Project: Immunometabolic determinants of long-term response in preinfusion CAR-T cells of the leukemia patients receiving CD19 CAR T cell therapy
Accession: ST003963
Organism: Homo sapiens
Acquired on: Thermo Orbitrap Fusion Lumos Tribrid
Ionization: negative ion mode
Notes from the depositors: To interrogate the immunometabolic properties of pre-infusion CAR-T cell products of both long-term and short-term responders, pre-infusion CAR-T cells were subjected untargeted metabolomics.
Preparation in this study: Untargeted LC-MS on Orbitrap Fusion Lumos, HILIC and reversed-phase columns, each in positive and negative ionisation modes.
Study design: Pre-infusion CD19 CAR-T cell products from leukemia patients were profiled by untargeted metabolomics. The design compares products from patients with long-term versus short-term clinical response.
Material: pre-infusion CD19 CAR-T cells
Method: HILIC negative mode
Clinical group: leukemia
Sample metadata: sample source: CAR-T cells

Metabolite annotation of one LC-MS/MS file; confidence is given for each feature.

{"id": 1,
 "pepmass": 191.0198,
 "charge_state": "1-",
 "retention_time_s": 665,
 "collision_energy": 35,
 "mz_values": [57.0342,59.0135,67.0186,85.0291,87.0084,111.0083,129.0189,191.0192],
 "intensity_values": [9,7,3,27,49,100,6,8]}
Putatively Citric acid (C6H8O7, [M-H]-): O=C(O)CC(O)(CC(=O)O)C(=O)O. Compound class: Organic acids and derivatives / Carboxylic acids and derivatives.
Peaks: 191.0192: C6H7O7- precursor; 129.0189: C5H5O4-; 111.0083: C5H3O3-; 87.0084: C3H3O3-; 85.0291: C4H5O2-; 67.0186: C4H3O-; 59.0135: C2H3O2- acetate or sugar cross-ring ion; 57.0342: C3H5O-

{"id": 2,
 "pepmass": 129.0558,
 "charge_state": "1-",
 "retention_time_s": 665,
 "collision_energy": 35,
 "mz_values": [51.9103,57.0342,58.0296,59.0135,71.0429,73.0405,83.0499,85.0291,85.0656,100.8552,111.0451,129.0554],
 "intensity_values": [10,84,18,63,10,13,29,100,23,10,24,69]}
Ion formula C6H9O3-; adduct and structure open. Estimated probability 1.00.
Peaks: 129.0554: C6H9O3- precursor; 111.0451: C6H7O2-; 85.0656: C5H9O-; 85.0291: C4H5O2-; 83.0499: C5H7O-; 59.0135: C2H3O2-; 57.0342: C3H5O-

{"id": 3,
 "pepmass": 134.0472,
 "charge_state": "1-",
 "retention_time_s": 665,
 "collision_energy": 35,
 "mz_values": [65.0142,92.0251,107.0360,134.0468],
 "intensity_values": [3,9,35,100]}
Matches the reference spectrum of Adenine. Formula C5H5N5, ion [M-H]-, structure Nc1ncnc2[nH]cnc12. Compound class: Imidazopyrimidines.
Peaks: 134.0468: C5H4N5- precursor; 107.0360: C4H3N4-; 92.0251: C4H2N3-; 65.0142: C3HN2-

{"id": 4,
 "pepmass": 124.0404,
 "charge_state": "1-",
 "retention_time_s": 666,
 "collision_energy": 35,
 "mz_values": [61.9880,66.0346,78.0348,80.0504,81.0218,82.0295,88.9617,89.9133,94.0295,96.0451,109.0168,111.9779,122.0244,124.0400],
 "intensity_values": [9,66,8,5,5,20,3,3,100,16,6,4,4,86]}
Ion formula C6H6NO2-; adduct and structure open. Likely class: Organooxygen compounds. Estimated probability 1.00.
Peaks: 124.0400: C6H6NO2- precursor; 96.0451: C5H6NO-; 94.0295: C5H4NO-; 82.0295: C4H4NO-; 80.0504: C5H6N-; 78.0348: C5H4N-; 66.0346: C4H4N-

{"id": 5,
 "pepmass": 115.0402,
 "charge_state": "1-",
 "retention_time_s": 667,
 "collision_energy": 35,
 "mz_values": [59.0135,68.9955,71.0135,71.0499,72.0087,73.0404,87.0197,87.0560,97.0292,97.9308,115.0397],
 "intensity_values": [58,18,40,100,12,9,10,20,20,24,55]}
Ion formula C5H7O3-; adduct and structure open. Estimated probability 1.00.
Peaks: 115.0397: C5H7O3- precursor; 97.0292: C5H5O2-; 71.0499: C4H7O-; 71.0135: C3H3O2-; 59.0135: C2H3O2-

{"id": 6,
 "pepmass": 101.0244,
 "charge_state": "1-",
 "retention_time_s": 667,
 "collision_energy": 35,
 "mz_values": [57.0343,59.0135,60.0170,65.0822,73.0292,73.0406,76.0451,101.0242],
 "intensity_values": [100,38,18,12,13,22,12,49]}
Ion formula C4H5O3-; adduct and structure open. Estimated probability 1.00.
Peaks: 101.0242: C4H5O3- precursor; 73.0292: C3H5O2-; 59.0135: C2H3O2-; 57.0343: C3H5O-

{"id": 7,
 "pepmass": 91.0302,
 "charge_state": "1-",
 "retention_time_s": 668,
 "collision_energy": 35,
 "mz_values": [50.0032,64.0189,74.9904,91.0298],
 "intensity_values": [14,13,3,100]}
Ion C5H3N2-, likely [M-H]- of C5H4N2; structure open. Estimated probability 0.99.
Peaks: 91.0298: C5H3N2- precursor; 64.0189: C4H2N-; 50.0032: C3N-
Candidates for C5H4N2 [M-H]-, with the chance of each: 0.34 Pyrrole-2-carbonitrile, N#Cc1ccc[nH]1; 0.06 1H-pyrrole-3-carbonitrile, N#Cc1cc[nH]c1; 0.03 pent-2-enedinitrile, N#CC=CCC#N; 0.57 other

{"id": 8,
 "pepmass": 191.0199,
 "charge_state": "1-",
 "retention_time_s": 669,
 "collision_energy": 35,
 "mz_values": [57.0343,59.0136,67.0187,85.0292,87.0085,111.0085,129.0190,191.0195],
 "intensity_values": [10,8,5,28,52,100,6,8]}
[M-H]- of Citric acid (C6H8O7); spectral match. C(=O)(O)CC(O)(CC(=O)O)C(=O)O. Belongs to Organic acids and derivatives > Carboxylic acids and derivatives.
Peaks: 191.0195: C6H7O7- precursor; 129.0190: C5H5O4-; 111.0085: C5H3O3-; 87.0085: C3H3O3-; 85.0292: C4H5O2-; 67.0187: C4H3O-; 59.0136: C2H3O2- acetate or sugar cross-ring ion; 57.0343: C3H5O-

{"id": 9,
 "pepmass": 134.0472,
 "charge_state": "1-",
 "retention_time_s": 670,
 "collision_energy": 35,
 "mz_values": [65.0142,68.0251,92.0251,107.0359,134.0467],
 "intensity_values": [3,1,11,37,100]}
Adenine, Nc1nc[nH]c2ncnc1-2; C5H5N5, [M-H]-. No standard was run. Estimated probability 0.95.
Peaks: 134.0467: C5H4N5- precursor; 107.0359: C4H3N4-; 92.0251: C4H2N3-; 65.0142: C3HN2-
Candidates for C5H5N5 [M-H]-, with the chance of each: 0.95 Adenine, Nc1nc[nH]c2ncnc1-2; 0.05 other

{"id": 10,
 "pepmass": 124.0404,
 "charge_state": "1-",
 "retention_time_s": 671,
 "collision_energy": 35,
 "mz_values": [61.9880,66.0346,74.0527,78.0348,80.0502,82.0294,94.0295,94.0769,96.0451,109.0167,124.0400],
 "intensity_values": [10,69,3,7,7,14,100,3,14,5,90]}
Ion formula C6H6NO2-; adduct and structure open. Likely class: Organooxygen compounds. Estimated probability 1.00.
Peaks: 124.0400: C6H6NO2- precursor; 96.0451: C5H6NO-; 94.0295: C5H4NO-; 82.0294: C4H4NO-; 80.0502: C5H6N-; 78.0348: C5H4N-; 66.0346: C4H4N-

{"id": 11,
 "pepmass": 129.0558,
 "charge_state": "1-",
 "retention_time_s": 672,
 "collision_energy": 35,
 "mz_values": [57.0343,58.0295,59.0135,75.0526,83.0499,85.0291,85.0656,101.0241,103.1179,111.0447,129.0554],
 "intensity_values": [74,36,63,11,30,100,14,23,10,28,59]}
Ion formula C6H9O3-; adduct and structure open. Estimated probability 1.00.
Peaks: 129.0554: C6H9O3- precursor; 111.0447: C6H7O2-; 101.0241: C4H5O3-; 85.0656: C5H9O-; 85.0291: C4H5O2-; 83.0499: C5H7O-; 59.0135: C2H3O2-; 57.0343: C3H5O-

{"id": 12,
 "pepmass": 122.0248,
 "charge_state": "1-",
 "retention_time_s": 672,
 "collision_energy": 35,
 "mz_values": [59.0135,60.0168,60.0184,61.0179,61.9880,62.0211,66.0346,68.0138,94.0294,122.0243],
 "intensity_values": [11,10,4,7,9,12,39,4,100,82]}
Ion C6H4NO2-, likely [M-H]- of C6H5NO2; structure open. Estimated probability 0.96.
Peaks: 122.0243: C6H4NO2- precursor; 94.0294: C5H4NO-; 68.0138: C3H2NO-; 66.0346: C4H4N-
Candidates for C6H5NO2 [M-H]-, with the chance of each: 0.10 1H-pyrrole-2,5-dicarbaldehyde, O=Cc1ccc(C=O)[nH]1; 0.10 1H-pyrrole-2,4-dicarbaldehyde, O=Cc1c[nH]c(C=O)c1; 0.04 1H-pyrrole-2,3-dicarbaldehyde, O=Cc1cc[nH]c1C=O; 0.76 other

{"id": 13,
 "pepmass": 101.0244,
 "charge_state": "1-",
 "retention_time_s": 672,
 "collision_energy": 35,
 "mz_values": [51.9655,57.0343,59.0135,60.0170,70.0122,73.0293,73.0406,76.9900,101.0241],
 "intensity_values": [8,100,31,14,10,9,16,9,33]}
Ion formula C4H5O3-; adduct and structure open. Estimated probability 1.00.
Peaks: 101.0241: C4H5O3- precursor; 73.0293: C3H5O2-; 59.0135: C2H3O2-; 57.0343: C3H5O-

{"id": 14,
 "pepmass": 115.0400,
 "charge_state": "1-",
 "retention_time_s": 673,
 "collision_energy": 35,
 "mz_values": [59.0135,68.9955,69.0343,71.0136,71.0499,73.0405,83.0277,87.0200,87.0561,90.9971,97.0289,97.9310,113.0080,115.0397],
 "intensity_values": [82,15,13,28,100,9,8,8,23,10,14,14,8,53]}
Ion formula C5H7O3-; adduct and structure open. Estimated probability 1.00.
Peaks: 115.0397: C5H7O3- precursor; 97.0289: C5H5O2-; 71.0499: C4H7O-; 71.0136: C3H3O2-; 69.0343: C4H5O-; 59.0135: C2H3O2-

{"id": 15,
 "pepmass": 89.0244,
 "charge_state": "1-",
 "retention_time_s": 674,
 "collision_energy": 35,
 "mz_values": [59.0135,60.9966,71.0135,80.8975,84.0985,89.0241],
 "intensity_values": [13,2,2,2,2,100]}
Ion C3H5O3-, likely [M-H]- of C3H6O3; structure open. Estimated probability 0.98.
Peaks: 89.0241: C3H5O3- precursor; 71.0135: C3H3O2-; 59.0135: C2H3O2-
Candidates for C3H6O3 [M-H]-, with the chance of each: 0.16 Glyceraldehyde, O=CC(O)CO; 0.07 3-hydroxypropionic acid, O=C(O)CCO; 0.04 oxetane-3,3-diol, OC1(O)COC1; 0.73 other

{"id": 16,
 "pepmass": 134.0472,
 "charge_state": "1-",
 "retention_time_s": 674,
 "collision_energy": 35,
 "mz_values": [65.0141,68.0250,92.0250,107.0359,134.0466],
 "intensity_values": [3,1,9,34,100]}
Adenine, Nc1nc[nH]c2ncnc1-2; C5H5N5, [M-H]-. No standard was run. Estimated probability 0.95.
Peaks: 134.0466: C5H4N5- precursor; 107.0359: C4H3N4-; 92.0250: C4H2N3-; 65.0141: C3HN2-
Candidates for C5H5N5 [M-H]-, with the chance of each: 0.95 Adenine, Nc1nc[nH]c2ncnc1-2; 0.05 other

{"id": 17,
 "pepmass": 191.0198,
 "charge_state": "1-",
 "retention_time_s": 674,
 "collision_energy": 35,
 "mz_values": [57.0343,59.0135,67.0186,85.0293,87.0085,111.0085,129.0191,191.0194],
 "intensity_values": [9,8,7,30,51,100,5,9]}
Neutral formula C6H8O7 ([M-H]-); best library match Citric acid, SMILES O=C(O)CC(O)(CC(=O)O)C(=O)O. Belongs to Organic acids and derivatives > Carboxylic acids and derivatives.
Peaks: 191.0194: C6H7O7- precursor; 129.0191: C5H5O4-; 111.0085: C5H3O3-; 87.0085: C3H3O3-; 85.0293: C4H5O2-; 67.0186: C4H3O-; 59.0135: C2H3O2- acetate or sugar cross-ring ion; 57.0343: C3H5O-

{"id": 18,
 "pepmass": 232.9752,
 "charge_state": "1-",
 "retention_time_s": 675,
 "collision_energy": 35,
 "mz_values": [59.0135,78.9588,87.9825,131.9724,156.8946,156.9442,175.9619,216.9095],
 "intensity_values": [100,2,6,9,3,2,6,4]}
No confident match or formula.

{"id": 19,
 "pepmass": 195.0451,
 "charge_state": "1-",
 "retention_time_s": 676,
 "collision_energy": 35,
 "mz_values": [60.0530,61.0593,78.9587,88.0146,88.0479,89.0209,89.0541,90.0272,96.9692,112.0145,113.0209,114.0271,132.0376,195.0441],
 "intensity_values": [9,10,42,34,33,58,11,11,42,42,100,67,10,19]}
No confident match or formula.

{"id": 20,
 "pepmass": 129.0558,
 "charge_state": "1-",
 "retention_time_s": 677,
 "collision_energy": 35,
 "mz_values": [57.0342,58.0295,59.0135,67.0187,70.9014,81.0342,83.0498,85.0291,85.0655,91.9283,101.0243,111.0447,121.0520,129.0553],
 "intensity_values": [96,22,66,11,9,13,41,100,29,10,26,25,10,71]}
Ion formula C6H9O3-; adduct and structure open. Estimated probability 1.00.
Peaks: 129.0553: C6H9O3- precursor; 111.0447: C6H7O2-; 101.0243: C4H5O3-; 85.0655: C5H9O-; 85.0291: C4H5O2-; 83.0498: C5H7O-; 81.0342: C5H5O-; 67.0187: C4H3O-; 59.0135: C2H3O2-; 57.0342: C3H5O-

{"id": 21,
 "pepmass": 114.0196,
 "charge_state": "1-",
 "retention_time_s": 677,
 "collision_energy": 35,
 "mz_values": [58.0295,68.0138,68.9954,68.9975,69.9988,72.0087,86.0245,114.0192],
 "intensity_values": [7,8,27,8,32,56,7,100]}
Ion formula C4H4NO3-; adduct and structure open. Estimated probability 1.00.
Peaks: 114.0192: C4H4NO3- precursor; 86.0245: C3H4NO2-; 72.0087: C2H2NO2-; 68.9975: C3HO2-; 68.0138: C3H2NO-; 58.0295: C2H4NO-

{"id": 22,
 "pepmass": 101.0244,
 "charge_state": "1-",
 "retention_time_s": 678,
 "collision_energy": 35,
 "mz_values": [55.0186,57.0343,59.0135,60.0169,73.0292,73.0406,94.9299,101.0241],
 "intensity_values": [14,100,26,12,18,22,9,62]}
Ion formula C4H5O3-; adduct and structure open. Estimated probability 1.00.
Peaks: 101.0241: C4H5O3- precursor; 73.0292: C3H5O2-; 59.0135: C2H3O2-; 57.0343: C3H5O-; 55.0186: C3H3O-

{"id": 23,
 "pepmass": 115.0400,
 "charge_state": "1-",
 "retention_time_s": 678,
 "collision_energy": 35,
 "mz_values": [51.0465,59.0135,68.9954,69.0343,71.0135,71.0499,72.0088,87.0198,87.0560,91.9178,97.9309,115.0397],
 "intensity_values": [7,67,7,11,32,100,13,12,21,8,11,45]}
Ion formula C5H7O3-; adduct and structure open. Estimated probability 1.00.
Peaks: 115.0397: C5H7O3- precursor; 71.0499: C4H7O-; 71.0135: C3H3O2-; 69.0343: C4H5O-; 59.0135: C2H3O2-

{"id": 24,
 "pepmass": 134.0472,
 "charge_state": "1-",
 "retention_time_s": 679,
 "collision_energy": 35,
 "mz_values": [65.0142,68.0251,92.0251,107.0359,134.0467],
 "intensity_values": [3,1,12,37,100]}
Adenine, Nc1nc[nH]c2ncnc1-2; C5H5N5, [M-H]-. No standard was run. Estimated probability 0.95.
Peaks: 134.0467: C5H4N5- precursor; 107.0359: C4H3N4-; 92.0251: C4H2N3-; 65.0142: C3HN2-
Candidates for C5H5N5 [M-H]-, with the chance of each: 0.95 Adenine, Nc1nc[nH]c2ncnc1-2; 0.05 other

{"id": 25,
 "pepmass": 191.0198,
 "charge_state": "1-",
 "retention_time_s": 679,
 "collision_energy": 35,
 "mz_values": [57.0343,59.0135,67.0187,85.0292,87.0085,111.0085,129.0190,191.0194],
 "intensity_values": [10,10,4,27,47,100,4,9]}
C6H8O7, seen as [M-H]-. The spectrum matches Citric acid, O=C(O)CC(O)(CC(=O)O)C(=O)O (MSI level 2). Compound class: Carboxylic acids and derivatives.
Peaks: 191.0194: C6H7O7- precursor; 129.0190: C5H5O4-; 111.0085: C5H3O3-; 87.0085: C3H3O3-; 85.0292: C4H5O2-; 67.0187: C4H3O-; 59.0135: C2H3O2- acetate or sugar cross-ring ion; 57.0343: C3H5O-

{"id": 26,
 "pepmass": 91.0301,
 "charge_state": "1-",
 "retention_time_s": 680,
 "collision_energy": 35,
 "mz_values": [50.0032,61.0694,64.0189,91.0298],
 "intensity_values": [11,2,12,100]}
Ion C5H3N2-, likely [M-H]- of C5H4N2; structure open. Estimated probability 0.95.
Peaks: 91.0298: C5H3N2- precursor; 64.0189: C4H2N-; 50.0032: C3N-
Candidates for C5H4N2 [M-H]-, with the chance of each: 0.43 Pyrrole-2-carbonitrile, N#Cc1ccc[nH]1; 0.06 1H-pyrrole-3-carbonitrile, N#Cc1cc[nH]c1; 0.51 other

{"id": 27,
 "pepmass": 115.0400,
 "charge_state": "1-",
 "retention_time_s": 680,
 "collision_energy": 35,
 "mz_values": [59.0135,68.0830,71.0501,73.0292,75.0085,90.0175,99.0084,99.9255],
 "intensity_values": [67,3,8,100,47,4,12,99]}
Ion formula C5H7O3-; adduct and structure open. Estimated probability 1.00.
Peaks: 99.0084: C4H3O3-; 75.0085: C2H3O3-; 73.0292: C3H5O2-; 71.0501: C4H7O-; 59.0135: C2H3O2-

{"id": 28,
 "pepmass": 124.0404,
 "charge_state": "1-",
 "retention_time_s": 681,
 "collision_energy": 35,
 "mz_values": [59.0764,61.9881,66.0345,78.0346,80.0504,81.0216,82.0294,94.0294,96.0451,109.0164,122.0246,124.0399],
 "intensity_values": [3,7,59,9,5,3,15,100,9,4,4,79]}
Ion formula C6H6NO2-; adduct and structure open. Likely class: Organooxygen compounds. Estimated probability 1.00.
Peaks: 124.0399: C6H6NO2- precursor; 96.0451: C5H6NO-; 94.0294: C5H4NO-; 82.0294: C4H4NO-; 80.0504: C5H6N-; 78.0346: C5H4N-; 66.0345: C4H4N-

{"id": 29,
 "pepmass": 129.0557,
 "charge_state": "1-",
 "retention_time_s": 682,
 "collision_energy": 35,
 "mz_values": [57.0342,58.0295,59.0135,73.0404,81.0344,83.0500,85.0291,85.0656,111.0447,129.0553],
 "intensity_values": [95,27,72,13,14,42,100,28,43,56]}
Ion formula C6H9O3-; adduct and structure open. Estimated probability 1.00.
Peaks: 129.0553: C6H9O3- precursor; 111.0447: C6H7O2-; 85.0656: C5H9O-; 85.0291: C4H5O2-; 83.0500: C5H7O-; 81.0344: C5H5O-; 59.0135: C2H3O2-; 57.0342: C3H5O-

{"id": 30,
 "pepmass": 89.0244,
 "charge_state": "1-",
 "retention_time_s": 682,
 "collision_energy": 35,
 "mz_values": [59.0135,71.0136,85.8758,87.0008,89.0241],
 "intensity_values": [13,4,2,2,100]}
Ion C3H5O3-, likely [M-H]- of C3H6O3; structure open. Estimated probability 0.91.
Peaks: 89.0241: C3H5O3- precursor; 71.0136: C3H3O2-; 59.0135: C2H3O2-
Candidates for C3H6O3 [M-H]-, with the chance of each: 0.36 Dihydroxyacetone, O=C(CO)CO; 0.06 3-hydroxypropionic acid, O=C(O)CCO; 0.05 3-(hydroxymethyl)oxiran-2-ol, OCC1OC1O; 0.04 cyclopropane-1,1,2-triol, OC1CC1(O)O; 0.49 other
